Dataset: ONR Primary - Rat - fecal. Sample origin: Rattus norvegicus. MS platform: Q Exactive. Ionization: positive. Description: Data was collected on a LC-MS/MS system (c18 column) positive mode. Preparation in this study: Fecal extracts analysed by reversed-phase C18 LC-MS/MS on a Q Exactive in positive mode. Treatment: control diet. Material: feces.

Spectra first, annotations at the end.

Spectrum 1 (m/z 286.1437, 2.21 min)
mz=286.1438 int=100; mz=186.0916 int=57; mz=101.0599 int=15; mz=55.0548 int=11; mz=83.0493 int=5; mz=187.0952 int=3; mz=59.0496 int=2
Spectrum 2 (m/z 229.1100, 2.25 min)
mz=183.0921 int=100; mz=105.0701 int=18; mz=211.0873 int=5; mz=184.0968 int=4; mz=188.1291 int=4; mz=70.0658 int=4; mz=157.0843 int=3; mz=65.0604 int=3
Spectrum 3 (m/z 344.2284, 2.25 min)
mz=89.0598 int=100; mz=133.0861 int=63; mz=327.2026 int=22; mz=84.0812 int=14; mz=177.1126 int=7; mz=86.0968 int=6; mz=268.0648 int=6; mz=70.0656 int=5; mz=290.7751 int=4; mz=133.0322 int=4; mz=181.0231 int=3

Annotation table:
1 (286.1437): Ion formula C17H20NO3+; adduct and structure open. Estimated probability 1.00.
Peaks: m/z 55.0548 C4H7+; m/z 83.0493 C5H7O+; m/z 101.0599 C5H9O2+; m/z 186.0916 C12H12NO+; m/z 286.1438 C17H20NO3+ (precursor)
2 (229.1100): No confident match or formula.
3 (344.2284): heptaethylene glycol, OCCOCCOCCOCCOCCOCCOCCO; C14H30O8, [M+NH4]+. No standard was run. Likely class: Organooxygen compounds.
Ranked candidates for C14H30O8 [M+NH4]+: heptaethylene glycol, OCCOCCOCCOCCOCCOCCOCCO 0.93; not listed 0.07
Peaks: m/z 89.0598 C4H9O2+ from *CCOCCO; m/z 133.0861 C6H13O3+ from *CCOCCOCCO; m/z 177.1126 C8H17O4+ from *CCOCCOCCOCCO; m/z 327.2026 C14H31O8+ (NH3 lost)
